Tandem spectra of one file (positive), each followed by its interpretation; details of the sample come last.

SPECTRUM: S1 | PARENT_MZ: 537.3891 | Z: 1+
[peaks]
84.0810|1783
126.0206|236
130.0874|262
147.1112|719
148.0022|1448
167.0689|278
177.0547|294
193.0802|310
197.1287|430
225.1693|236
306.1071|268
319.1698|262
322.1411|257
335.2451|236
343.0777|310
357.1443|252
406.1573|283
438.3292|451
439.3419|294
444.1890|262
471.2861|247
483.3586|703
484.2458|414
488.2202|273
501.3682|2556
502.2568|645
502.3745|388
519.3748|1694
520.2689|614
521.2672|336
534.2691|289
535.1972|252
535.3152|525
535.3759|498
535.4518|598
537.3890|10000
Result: Composition C30H53N2O6+; not identified further. Class: Steroids and steroid derivatives. (p = 0.97). Observed at 3.6 min.
Peak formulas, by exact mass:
84.0810: C5H10N+
147.1112: C6H15N2O2+
167.0689: C9H11O3+
177.0547: C10H9O3+
193.0802: C6H13N2O5+
322.1411: C17H22O6+•
438.3292: C26H46O5+•
483.3586: C30H47N2O3+ loss of 3 H2O
501.3682: C30H49N2O4+ loss of 2 H2O
502.3745: C30H50N2O4+•
519.3748: C30H51N2O5+ loss of H2O
537.3890: precursor

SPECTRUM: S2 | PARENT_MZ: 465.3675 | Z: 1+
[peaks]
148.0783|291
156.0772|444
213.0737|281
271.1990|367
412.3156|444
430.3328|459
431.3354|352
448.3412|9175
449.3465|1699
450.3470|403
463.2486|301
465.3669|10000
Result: Likely formula C27H48N2O4 ([M+H]+, ion C27H49N2O4+). Class: Steroids and steroid derivatives. (p = 0.73). Observed at 3.5 min.
Peak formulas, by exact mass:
271.1990: C14H27N2O3+
448.3412: C27H46NO4+ loss of NH3
465.3669: precursor
Chance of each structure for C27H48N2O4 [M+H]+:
CC(CCC(=O)NCCCN)C1CCC2C3C(O)C(O)C4CC(O)CCC4(C)C3CCC12C (in silico): 0.15
CC(CCC(=O)NCCCN)C1C(O)CC2C3C(O)CC4CC(O)CCC4(C)C3CCC21C (in silico): 0.04
not listed: 0.81

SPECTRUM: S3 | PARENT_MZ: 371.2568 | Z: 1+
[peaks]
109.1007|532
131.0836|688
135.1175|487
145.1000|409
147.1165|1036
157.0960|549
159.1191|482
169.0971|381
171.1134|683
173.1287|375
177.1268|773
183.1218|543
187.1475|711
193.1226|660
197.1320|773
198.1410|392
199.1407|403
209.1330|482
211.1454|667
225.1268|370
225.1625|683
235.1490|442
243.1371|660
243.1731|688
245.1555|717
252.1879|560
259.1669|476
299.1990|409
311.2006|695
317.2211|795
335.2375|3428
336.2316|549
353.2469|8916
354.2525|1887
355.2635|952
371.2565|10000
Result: Composition C24H35O3+; not identified further. (p = 1.00). Observed at 4.8 min.
Peak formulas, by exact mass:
109.1007: C8H13+
145.1000: C11H13+
147.1165: C11H15+
177.1268: C12H17O+
187.1475: C14H19+
197.1320: C15H17+
225.1268: C16H17O+
225.1625: C17H21+
243.1371: C16H19O2+
243.1731: C17H23O+
259.1669: C17H23O2+
299.1990: C20H27O2+ loss of C4H8O
311.2006: C21H27O2+ loss of C3H8O
353.2469: C24H33O2+ loss of H2O
371.2565: precursor

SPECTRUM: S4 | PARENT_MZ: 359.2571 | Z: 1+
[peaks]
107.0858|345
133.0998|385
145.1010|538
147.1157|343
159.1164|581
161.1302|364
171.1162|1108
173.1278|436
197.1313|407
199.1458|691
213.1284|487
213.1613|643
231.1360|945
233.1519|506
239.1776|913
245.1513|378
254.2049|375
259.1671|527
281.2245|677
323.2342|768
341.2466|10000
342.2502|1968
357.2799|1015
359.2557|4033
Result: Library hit: CC(CC(=O)O)C1CCC2C3C(O)CC4CC(O)CCC4(C)C3CC(O)C12C; C23H38O5; [M+H-2H2O]+. Observed at 4.7 min.
Peak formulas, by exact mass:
107.0858: C8H11+
133.0998: C10H13+
145.1010: C11H13+
147.1157: C11H15+
159.1164: C12H15+
171.1162: C13H15+
197.1313: C15H17+
231.1360: C15H19O2+
233.1519: C15H21O2+
239.1776: C18H23+
245.1513: C16H21O2+
259.1671: C17H23O2+
281.2245: C21H29+ loss of C2H6O3
323.2342: C23H31O+ loss of 2 H2O
341.2466: C23H33O2+ loss of H2O
359.2557: precursor

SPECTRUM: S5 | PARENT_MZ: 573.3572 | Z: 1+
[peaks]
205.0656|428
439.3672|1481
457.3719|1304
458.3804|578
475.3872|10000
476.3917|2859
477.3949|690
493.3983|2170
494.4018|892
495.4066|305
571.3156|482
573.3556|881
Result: Likely formula C29H52N2O7S ([M+H]+, ion C29H53N2O7S+). Class: Steroids and steroid derivatives. (p = 0.94). Observed at 3.9 min.
Peak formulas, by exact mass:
439.3672: C26H51N2OS+
458.3804: C26H52NO5+
475.3872: C29H51N2O3+ loss of H2O4S
493.3983: C29H53N2O4+ loss of SO3
573.3556: precursor
Chance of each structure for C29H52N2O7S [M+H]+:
CC(CCC(=O)NCCCCCN)C1CCC2C3C(O)CC4CC(OS(=O)(=O)O)CCC4(C)C3CC(O)C12C (in silico): 0.17
CC(CCC(=O)NCCCCCN)C1CCC2C3C(O)CC4CC(O)CCC4(C)C3CC(OS(=O)(=O)O)C12C (in silico): 0.03
not listed: 0.80

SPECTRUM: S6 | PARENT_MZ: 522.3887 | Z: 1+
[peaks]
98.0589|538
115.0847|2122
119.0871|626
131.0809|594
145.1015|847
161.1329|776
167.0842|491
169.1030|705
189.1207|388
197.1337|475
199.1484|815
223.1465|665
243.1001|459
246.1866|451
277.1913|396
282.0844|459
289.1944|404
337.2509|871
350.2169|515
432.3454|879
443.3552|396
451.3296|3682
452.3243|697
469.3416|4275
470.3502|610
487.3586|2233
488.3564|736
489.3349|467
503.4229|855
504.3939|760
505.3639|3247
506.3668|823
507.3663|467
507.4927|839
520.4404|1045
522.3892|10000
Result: Likely formula C29H48N2O5 ([M+NH4]+, ion C29H52N3O5+). Class: Steroids and steroid derivatives. (p = 0.92). Observed at 4.0 min.
Peak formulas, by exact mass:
98.0589: C5H8NO+
131.0809: C5H11N2O2+
167.0842: C13H11+
223.1465: C17H19+
243.1001: C15H15O3+
277.1913: C16H25N2O2+
350.2169: C19H30N2O4+•
432.3454: C27H46NO3+ loss of C2H6N2O2
451.3296: C29H43N2O2+ loss of H9NO3
452.3243: C28H42N3O2+ loss of CH10O3
469.3416: C29H45N2O3+ loss of 2 H2O + NH3
470.3502: C29H46N2O3+•
488.3564: C29H48N2O4+•
505.3639: C29H49N2O5+ loss of NH3
522.3892: precursor
Chance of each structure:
C=CC(=O)NCCNC(=O)CCC(C)C1CCC2C3C(O)CC4CC(O)CCC4(C)C3CC(O)C12C as [M+NH4]+: 0.20
CC(CCC(=O)NCCCCNC(N)=O)C1CCC2C3C(O)C(O)C4CC(O)CCC4(C)C3CCC12C as [M+H]+: 0.08
CC(CCC(=O)N1CCCC1C(N)=O)C1CCC2C3C(O)CC4CC(O)CCC4(C)C3CC(O)C12C as [M+NH4]+ (in silico): 0.04
not listed: 0.68

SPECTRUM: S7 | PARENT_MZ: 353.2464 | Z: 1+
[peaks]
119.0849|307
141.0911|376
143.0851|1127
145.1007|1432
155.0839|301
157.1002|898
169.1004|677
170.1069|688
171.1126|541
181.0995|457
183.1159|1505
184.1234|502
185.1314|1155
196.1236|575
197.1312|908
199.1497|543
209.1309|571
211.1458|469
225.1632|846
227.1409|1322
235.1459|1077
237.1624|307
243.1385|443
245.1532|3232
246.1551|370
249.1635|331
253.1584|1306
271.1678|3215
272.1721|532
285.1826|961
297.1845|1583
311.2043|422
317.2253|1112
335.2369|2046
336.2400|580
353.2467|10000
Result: Composition C24H33O2+; not identified further. May be an in-source fragment. (p = 1.00) Possibly an in-source product of S3. Observed at 4.8 min.
Peak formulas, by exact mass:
119.0849: C9H11+
141.0911: C8H13O2+
143.0851: C11H11+
145.1007: C11H13+
155.0839: C12H11+
157.1002: C12H13+
169.1004: C13H13+
181.0995: C14H13+
183.1159: C14H15+
184.1234: C14H16+•
185.1314: C14H17+
196.1236: C15H16+•
197.1312: C15H17+
209.1309: C16H17+
211.1458: C16H19+
225.1632: C17H21+
227.1409: C16H19O+
235.1459: C18H19+
237.1624: C18H21+
245.1532: C16H21O2+
249.1635: C19H21+
253.1584: C18H21O+
271.1678: C18H23O2+ loss of C6H10
285.1826: C19H25O2+ loss of C5H8
297.1845: C20H25O2+ loss of C4H8
317.2253: C24H29+ loss of 2 H2O
335.2369: C24H31O+ loss of H2O
353.2467: precursor

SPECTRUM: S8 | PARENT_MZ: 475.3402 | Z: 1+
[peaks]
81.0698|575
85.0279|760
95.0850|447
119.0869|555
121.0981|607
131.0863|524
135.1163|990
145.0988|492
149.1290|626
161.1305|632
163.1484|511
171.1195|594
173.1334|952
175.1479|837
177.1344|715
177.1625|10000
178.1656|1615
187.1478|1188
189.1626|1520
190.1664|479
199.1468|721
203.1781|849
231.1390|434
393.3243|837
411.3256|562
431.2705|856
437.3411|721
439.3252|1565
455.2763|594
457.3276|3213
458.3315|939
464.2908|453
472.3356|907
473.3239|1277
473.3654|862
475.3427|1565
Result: Likely formula C29H46O5 ([M+H]+, ion C29H47O5+). (p = 0.90). Observed at 4.9 min.
Peak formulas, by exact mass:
81.0698: C6H9+
85.0279: C4H5O2+
95.0850: C7H11+
135.1163: C10H15+
175.1479: C13H19+
177.1625: C13H21+
187.1478: C14H19+
189.1626: C14H21+
199.1468: C15H19+
203.1781: C15H23+
411.3256: C28H43O2+ loss of CH2O2 + H2O
457.3276: C29H45O4+ loss of H2O
475.3427: precursor

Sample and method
Sample origin: Mus musculus
Acquired on: maXis
This injection: material: feces; treatment: Streptococcus with saline
Title: CalTech murine model autism study
Keywords: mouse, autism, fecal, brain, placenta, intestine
